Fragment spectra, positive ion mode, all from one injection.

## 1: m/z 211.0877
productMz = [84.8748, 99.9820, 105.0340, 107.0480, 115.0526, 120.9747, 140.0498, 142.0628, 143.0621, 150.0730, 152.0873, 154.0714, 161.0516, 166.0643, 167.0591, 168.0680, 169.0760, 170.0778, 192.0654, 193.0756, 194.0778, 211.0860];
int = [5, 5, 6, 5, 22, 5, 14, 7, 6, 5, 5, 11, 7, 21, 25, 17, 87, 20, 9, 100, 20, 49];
1-acetyl beta carboline, CC(=O)c1nccc2c1[nH]c1ccccc12; C13H10N2O, [M+H]+. No standard was run. tR 286 s.
Structure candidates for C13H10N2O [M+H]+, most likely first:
90% 1-acetyl beta carboline, CC(=O)c1nccc2c1[nH]c1ccccc12
10% something else
Peak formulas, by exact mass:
211.0860 precursor
193.0756 C13H9N2+ (H2O lost)
169.0760 C11H9N2+ (C2H2O lost)
168.0680 C11H8N2+•
167.0591 C11H7N2+ (C2H4O lost)
166.0643 C12H8N+ (CH3NO lost)
140.0498 C10H6N+ (C3H5NO lost)
107.0480 C7H7O+
105.0340 C7H5O+

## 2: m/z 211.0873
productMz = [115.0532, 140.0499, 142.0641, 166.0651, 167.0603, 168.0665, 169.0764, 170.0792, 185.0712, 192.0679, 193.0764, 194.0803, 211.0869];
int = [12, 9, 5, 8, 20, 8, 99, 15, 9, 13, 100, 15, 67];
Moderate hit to 1-acetyl beta carboline, CC(=O)c1nccc2c1[nH]c1ccccc12; C13H10N2O as [M+H]+. The formula is firmer than the structure. tR 287 s.
Peak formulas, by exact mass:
211.0869 precursor
193.0764 C13H9N2+ (H2O lost)
192.0679 C13H8N2+•
185.0712 C11H9N2O+ (C2H2 lost)
169.0764 C11H9N2+ (C2H2O lost)
167.0603 C11H7N2+ (C2H4O lost)
166.0651 C12H8N+ (CH3NO lost)

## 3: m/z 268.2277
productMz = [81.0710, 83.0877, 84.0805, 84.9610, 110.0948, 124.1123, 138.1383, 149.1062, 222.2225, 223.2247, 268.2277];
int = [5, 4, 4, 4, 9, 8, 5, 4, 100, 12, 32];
Composition C16H30NO2+; not identified further. Likely class: Carboxylic acids and derivatives. tR 314 s.
Peak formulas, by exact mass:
268.2277 precursor
222.2225 C15H28N+ (CH2O2 lost)
124.1123 C8H14N+
84.0805 C5H10N+

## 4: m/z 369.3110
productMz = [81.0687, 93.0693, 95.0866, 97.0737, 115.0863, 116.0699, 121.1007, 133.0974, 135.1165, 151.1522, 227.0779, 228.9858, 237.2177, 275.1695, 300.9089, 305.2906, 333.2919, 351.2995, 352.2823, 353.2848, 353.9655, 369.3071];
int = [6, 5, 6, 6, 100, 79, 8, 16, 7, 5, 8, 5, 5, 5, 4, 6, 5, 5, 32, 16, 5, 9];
Ion C21H41N2O3+, likely [M+H]+ of C21H40N2O3; structure open. Likely class: Carboxylic acids and derivatives. tR 348 s.
Peak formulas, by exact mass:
369.3071 precursor
352.2823 C21H38NO3+ (NH3 lost)
351.2995 C21H39N2O2+ (H2O lost)
135.1165 C10H15+
133.0974 C5H13N2O2+
121.1007 C9H13+
116.0699 C5H10NO2+
115.0863 C5H11N2O+
93.0693 C7H9+

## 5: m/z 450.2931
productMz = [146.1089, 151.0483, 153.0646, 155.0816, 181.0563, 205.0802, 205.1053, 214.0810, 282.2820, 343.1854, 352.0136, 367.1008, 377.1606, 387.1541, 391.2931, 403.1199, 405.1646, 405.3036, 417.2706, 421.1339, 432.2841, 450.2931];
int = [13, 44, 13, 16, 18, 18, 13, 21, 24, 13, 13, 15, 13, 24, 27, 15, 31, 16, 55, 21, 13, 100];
Unknown. tR 385 s.

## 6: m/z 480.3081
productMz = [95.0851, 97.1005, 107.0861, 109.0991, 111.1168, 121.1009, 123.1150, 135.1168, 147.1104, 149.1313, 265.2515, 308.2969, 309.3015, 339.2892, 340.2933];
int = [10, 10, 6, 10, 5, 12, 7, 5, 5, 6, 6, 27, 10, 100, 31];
Level 3: LPE 18:1 | C23H46NO7P | [M+H]+. tR 394 s.
Peak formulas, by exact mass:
339.2892 C21H39O3+
265.2515 C18H33O+
149.1313 C11H17+
135.1168 C10H15+
121.1009 C9H13+
111.1168 C8H15+
107.0861 C8H11+
97.1005 C7H13+
95.0851 C7H11+

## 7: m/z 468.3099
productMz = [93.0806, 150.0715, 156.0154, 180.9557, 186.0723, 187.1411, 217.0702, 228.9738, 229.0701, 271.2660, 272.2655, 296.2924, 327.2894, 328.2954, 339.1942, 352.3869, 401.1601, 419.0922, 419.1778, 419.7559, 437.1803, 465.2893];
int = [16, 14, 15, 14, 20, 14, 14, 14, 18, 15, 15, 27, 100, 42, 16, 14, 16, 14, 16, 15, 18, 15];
Fragments are those of a lysophosphatidylethanolamine. Mass fits LPE 17:0, C22H46NO7P, as [M+H]+. tR 400 s.
Peak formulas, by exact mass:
339.1942 C15H32O6P+
327.2894 C20H39O3+
296.2924 C19H38NO+

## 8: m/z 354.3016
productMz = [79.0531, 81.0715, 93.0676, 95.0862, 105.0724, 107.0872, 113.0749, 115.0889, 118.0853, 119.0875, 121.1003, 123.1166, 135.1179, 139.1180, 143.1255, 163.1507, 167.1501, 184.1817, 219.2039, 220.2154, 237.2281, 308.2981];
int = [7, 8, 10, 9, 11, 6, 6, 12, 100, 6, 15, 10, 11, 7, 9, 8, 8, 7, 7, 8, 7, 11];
Composition C21H40NO3+; not identified further. Likely class: Carboxylic acids and derivatives. tR 459 s.
Peak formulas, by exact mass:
123.1166 C9H15+
121.1003 C9H13+
118.0853 C5H12NO2+
95.0862 C7H11+
79.0531 C6H7+

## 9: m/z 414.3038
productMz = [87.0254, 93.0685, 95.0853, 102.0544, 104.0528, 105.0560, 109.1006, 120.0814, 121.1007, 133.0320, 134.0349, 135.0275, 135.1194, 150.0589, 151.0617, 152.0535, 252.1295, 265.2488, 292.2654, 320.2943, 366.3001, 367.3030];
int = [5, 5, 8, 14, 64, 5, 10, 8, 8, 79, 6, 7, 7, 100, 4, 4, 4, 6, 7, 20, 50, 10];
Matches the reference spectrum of FA 18:1 amide of methionine: C23H43NO3S, ion [M+H]+. tR 491 s.
Peak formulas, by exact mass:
366.3001 C22H40NO3+ (CH4S lost)
320.2943 C21H38NO+ (C2H6O2S lost)
152.0535 C8H10NS+
150.0589 C5H12NO2S+
133.0320 C5H9O2S+
121.1007 C9H13+
120.0814 C8H10N+
109.1006 C8H13+
104.0528 C4H10NS+
102.0544 C4H8NO2+
95.0853 C7H11+
87.0254 C4H7S+

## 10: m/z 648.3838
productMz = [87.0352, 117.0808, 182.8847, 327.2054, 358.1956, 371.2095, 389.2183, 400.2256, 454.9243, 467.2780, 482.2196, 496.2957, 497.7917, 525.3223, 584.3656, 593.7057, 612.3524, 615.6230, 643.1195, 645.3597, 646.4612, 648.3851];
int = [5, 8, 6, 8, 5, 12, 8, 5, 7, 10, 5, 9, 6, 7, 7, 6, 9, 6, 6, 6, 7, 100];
Formula C39H46FN7O ([M+H]+), rings plus double bonds: 20. No structure assigned. tR 637 s.
Peak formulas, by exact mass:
648.3851 precursor
612.3524 C39H44N6O+•
584.3656 C35H45FN6O+•
496.2957 C30H36N6O+•
482.2196 C28H27FN6O+•
467.2780 C30H35N4O+
389.2183 C23H27N5O+•
358.1956 C25H25FN+
327.2054 C18H25N5O+•
87.0352 C3H4FN2+

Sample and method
The study covers: Staphylococcus aureus, Staphylococcus haemolyticus, Acinetobacter pittii, Pantoea conspicua
MS platform: maXis
Study design: Bacterial isolates from the International Space Station were extracted with 50% methanol and profiled by C18 LC-MS/MS in positive mode. The study pairs metabolomic data with metagenomes of each isolate. Runs include isolate samples, solvent and resuspension buffer blanks.
Run details: material: bacterial isolate extract; extract: 50% methanol; method: C18 reversed phase, positive mode, maXis Impact
Study: Metabolome vs Metagenome Project
Keywords: Bacteria, ISS
